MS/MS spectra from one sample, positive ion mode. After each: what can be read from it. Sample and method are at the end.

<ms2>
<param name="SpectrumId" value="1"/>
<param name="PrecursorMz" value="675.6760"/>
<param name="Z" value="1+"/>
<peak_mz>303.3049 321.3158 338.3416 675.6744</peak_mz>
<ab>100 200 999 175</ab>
<ion>"C22H39+" "C22H41O+" "C22H44NO+" "precursor"</ion>
</ms2>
Composition C44H87N2O2+; not identified further. (p = 0.98). Eluted at 4.6 min.

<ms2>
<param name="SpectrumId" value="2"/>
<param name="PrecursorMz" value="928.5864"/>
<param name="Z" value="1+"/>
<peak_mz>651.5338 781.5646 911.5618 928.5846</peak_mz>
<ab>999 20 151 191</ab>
<ion>"" "" "C49H84O13P+ loss of NH3" "precursor"</ion>
</ms2>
phosphatidylinositol; PI 40:6; C49H83O13P; [M+NH4]+. Only the total of carbons and double bonds is known. Eluted at 5.9 min.

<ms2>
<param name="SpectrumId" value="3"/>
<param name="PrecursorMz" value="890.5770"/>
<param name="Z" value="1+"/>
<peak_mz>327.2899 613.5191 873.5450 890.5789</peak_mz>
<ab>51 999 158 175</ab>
<ion>"C20H39O3+" "C40H69O4+" "" "precursor"</ion>
</ms2>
Likely formula C46H81O13P ([M+NH4]+, ion C46H85NO13P+). (p = 0.99). Eluted at 5.7 min.

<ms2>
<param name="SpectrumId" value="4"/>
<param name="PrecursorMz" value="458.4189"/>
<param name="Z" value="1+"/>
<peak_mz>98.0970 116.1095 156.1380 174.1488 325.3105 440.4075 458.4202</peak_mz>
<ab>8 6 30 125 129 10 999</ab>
<ion>"C6H12N+" "" "C9H18NO+" "C9H20NO2+" "C21H41O2+" "" "precursor"</ion>
</ms2>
Likely formula C27H55NO4 ([M+H]+, ion C27H56NO4+). (p = 0.94). Eluted at 5.3 min.
Possible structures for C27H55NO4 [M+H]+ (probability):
CCCCCCCCCCCCCCCCCC(=O)OC(C)CN(CC(C)O)CC(C)O (in silico) (10%)
other (90%)

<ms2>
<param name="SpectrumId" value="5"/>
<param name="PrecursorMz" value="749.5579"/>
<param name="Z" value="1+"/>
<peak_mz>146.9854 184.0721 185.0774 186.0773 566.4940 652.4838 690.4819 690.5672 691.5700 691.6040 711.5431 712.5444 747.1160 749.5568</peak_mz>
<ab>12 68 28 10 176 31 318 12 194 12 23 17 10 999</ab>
<ion>"" "" "" "" "" "" "C38H70NNaO6P+ loss of C3H9N" "" "" "" "" "" "" "precursor"</ion>
</ms2>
Likely formula C41H79N2O6P ([M+Na]+, ion C41H79N2NaO6P+). Likely class: Sphingolipids. (p = 0.96). Eluted at 5.5 min.

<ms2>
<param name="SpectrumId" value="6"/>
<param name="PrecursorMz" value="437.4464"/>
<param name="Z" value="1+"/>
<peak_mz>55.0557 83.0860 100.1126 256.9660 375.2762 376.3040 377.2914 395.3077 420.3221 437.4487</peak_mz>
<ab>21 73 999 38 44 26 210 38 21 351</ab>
<ion>"" "C6H11+" "C6H14N+" "" "" "" "" "" "" "precursor"</ion>
</ms2>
Likely formula C28H56N2O ([M+H]+, ion C28H57N2O+). (p = 0.95). Eluted at 4.6 min.

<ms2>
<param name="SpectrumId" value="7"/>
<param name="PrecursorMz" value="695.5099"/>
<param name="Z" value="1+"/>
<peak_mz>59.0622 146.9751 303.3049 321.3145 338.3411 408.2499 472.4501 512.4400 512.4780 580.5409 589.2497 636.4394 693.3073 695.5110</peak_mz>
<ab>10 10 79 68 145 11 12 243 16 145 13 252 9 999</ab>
<ion>"" "" "C22H39+" "" "C22H44NO+" "" "" "" "" "" "" "C34H64NNaO6P+ loss of C3H9N" "" "precursor"</ion>
</ms2>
Lipid SM 32:2;O2 (C37H73N2O6P, [M+Na]+); chains and positions are not fixed. (p = 0.91). Eluted at 4.6 min.

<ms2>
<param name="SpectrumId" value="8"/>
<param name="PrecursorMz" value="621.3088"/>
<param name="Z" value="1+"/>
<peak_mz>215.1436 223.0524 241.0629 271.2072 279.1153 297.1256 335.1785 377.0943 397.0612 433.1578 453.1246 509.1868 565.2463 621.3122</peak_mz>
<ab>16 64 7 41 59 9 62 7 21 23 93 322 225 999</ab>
<ion>"C15H19O+" "C11H12O3P+" "" "C19H27O+" "C15H20O3P+" "" "" "" "C17H19O7P2+" "" "C21H27O7P2+" "C25H35O7P2+" "C29H43O7P2+ loss of C4H8" "precursor"</ion>
</ms2>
Likely formula C33H50O7P2 ([M+H]+, ion C33H51O7P2+). (p = 0.94). Eluted at 4.9 min.
Possible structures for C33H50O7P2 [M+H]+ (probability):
CC(C)(C)c1ccc(OP2OCC3(CO2)COP(=O)(Oc2ccc(C(C)(C)C)cc2C(C)(C)C)OC3)c(C(C)(C)C)c1 (30%)
CC(C)(C)c1ccc(OP2(=O)OCC3(CO2)COP(=O)(c2ccc(C(C)(C)C)cc2C(C)(C)C)OC3)c(C(C)(C)C)c1 (in silico) (4%)
other (66%)

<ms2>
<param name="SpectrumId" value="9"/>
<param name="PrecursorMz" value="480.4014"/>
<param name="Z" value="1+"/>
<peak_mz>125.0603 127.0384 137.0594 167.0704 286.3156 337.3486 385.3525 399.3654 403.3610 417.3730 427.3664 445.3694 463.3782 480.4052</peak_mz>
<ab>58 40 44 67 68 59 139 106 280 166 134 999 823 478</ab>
<ion>"C7H9O2+" "C6H7O3+" "C8H9O2+" "C9H11O3+" "" "C23H45O+" "" "" "" "C28H49O2+ loss of CH5NO2" "" "C29H49O3+ loss of H2O + NH3" "C29H51O4+ loss of NH3" "precursor"</ion>
</ms2>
Likely formula C29H50O4 ([M+NH4]+, ion C29H54NO4+). (p = 0.93). Eluted at 5.0 min.
Possible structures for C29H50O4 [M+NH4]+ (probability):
CC1=C(CCC(C)(O)CCCC(C)CCCC(C)CCCC(C)C)C(=O)C2(C)OC2(C)C1=O (16%)
Alpha-Tocospiro A, CC(=O)C1(O)C(C)=C(C)C(=O)C12CCC(C)(CCCC(C)CCCC(C)CCCC(C)C)O2 (15%)
CC1=C(C)C(=O)C2(CCC(C)(O)CCCC(C)CCCC(C)CCCC(C)C)OC2(C)C1=O (10%)
CC1=C2CCC(C)(CCCC(C)CCCC(C)CCCC(C)C)OC23OC3(C)C(C)(O)C1=O (7%)
CC(=O)C12OC(C)(CCCC(C)CCCC(C)CCCC(C)C)CCC1(O)C(=O)C(C)=C2C (5%)
other (47%)

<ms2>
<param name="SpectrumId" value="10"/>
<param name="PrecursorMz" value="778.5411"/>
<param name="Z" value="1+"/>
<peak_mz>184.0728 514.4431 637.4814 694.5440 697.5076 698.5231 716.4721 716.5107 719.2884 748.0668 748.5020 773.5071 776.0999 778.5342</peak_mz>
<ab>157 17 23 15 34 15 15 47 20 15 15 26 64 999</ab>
<ion>"C5H15NO4P+" "" "" "C44H72NO5+ loss of H5O3P" "" "" "" "" "" "" "" "" "" "precursor"</ion>
</ms2>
PC 36:6, C44H76NO8P, [M+H]+; phosphatidylcholine by its class-specific fragments. Eluted at 5.2 min.

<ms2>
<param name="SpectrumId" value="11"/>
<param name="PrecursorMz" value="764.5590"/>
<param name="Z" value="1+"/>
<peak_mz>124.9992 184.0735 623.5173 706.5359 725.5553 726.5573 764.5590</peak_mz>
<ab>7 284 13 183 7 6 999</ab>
<ion>"" "C5H15NO4P+" "C38H72O4P+" "" "" "" "precursor"</ion>
</ms2>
[M+H]+ of PC O-36:6, C44H78NO7P (rule-based lipid annotation). Sum composition; the individual chains are not resolved. Eluted at 6.0 min.

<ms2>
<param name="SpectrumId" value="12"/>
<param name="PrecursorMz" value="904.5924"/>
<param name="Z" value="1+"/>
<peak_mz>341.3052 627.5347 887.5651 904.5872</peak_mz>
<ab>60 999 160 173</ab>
<ion>"C21H41O3+" "C41H71O4+" "C47H84O13P+ loss of NH3" "precursor"</ion>
</ms2>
Likely formula C47H83O13P ([M+NH4]+, ion C47H87NO13P+). Likely class: Glycerophospholipids. (p = 0.99). Eluted at 6.0 min.

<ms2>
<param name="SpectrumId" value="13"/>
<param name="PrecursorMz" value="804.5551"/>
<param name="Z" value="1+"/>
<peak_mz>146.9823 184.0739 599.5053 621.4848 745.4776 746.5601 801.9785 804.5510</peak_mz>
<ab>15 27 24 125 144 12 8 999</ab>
<ion>"C2H5NaO4P+" "" "" "" "C41H71NaO8P+ loss of C3H9N" "" "" "precursor"</ion>
</ms2>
Likely formula C44H80NO8P ([M+Na]+, ion C44H80NNaO8P+). Likely class: Glycerophospholipids. (p = 0.91). Eluted at 6.1 min.

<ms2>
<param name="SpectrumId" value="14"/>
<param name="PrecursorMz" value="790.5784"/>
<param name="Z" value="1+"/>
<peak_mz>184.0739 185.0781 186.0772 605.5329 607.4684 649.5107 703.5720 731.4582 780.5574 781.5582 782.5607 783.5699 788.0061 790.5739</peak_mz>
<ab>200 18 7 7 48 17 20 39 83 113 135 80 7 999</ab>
<ion>"C5H15NO4P+" "" "" "" "C33H68O7P+" "" "" "" "" "" "" "" "" "precursor"</ion>
</ms2>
Lipid: PC O-38:7 (C46H80NO7P, [M+H]+). Eluted at 5.9 min.

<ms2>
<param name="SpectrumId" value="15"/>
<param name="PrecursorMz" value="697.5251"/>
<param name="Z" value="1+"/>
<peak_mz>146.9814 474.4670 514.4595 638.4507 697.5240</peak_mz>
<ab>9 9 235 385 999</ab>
<ion>"" "" "C32H61NNaO2+" "C34H66NNaO6P+ loss of C3H9N" "precursor"</ion>
</ms2>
Lipid SM 32:1;O2 (C37H75N2O6P, [M+Na]+); chains and positions are not fixed. (p = 0.96). Eluted at 5.2 min.

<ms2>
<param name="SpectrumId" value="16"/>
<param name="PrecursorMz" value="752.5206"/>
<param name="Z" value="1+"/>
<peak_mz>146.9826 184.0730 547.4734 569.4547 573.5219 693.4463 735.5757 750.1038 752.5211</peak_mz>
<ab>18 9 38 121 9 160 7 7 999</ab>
<ion>"C2H5NaO4P+" "" "" "" "" "C37H67NaO8P+ loss of C3H9N" "" "" "precursor"</ion>
</ms2>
Likely formula C40H76NO8P ([M+Na]+, ion C40H76NNaO8P+). (p = 0.98). Eluted at 5.7 min.

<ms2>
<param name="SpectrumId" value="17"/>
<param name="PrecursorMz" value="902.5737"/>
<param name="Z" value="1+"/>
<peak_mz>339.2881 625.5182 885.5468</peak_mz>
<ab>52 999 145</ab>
<ion>"C21H39O3+" "" "C47H82O13P+ loss of NH3"</ion>
</ms2>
Likely formula C47H81O13P ([M+NH4]+, ion C47H85NO13P+). (p = 1.00). Eluted at 5.5 min.

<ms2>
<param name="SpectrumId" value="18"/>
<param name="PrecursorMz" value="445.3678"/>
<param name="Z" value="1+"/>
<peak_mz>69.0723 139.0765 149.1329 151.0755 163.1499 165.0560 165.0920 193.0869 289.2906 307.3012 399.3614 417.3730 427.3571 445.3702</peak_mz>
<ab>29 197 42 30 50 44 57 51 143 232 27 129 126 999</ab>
<ion>"" "C8H11O2+" "C11H17+" "C9H11O2+" "" "" "C10H13O2+" "C11H13O3+" "C21H37+" "C21H39O+" "C28H47O+ loss of CH2O2" "C28H49O2+ loss of CO" "C29H47O2+ loss of H2O" "precursor"</ion>
</ms2>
Composition C29H49O3+; not identified further. (p = 0.98). Eluted at 6.0 min.

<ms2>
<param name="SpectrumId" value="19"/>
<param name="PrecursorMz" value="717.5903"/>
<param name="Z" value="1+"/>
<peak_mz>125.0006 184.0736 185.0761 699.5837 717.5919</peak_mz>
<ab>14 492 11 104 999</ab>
<ion>"" "C5H15NO4P+" "" "C40H80N2O5P+ loss of H2O" "precursor"</ion>
</ms2>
sphingomyelin; SM 35:1;O2; C40H81N2O6P; [M+H]+. Eluted at 5.8 min.

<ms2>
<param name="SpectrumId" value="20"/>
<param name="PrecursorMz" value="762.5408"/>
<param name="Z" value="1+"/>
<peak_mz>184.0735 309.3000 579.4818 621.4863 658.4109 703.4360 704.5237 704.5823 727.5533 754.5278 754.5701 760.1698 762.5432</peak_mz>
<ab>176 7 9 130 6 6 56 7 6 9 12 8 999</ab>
<ion>"C5H15NO4P+" "" "" "" "" "" "" "" "" "" "" "" "precursor"</ion>
</ms2>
Level 3: PC O-36:7 | C44H76NO7P | [M+H]+. Eluted at 5.6 min.

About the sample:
Organism or sample type: Homo sapiens
Study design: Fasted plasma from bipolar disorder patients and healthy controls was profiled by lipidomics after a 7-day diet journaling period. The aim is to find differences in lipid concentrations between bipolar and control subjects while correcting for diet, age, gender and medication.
Material: fasted plasma
Method: positive mode QTOF
Clinical group: healthy control
Dataset: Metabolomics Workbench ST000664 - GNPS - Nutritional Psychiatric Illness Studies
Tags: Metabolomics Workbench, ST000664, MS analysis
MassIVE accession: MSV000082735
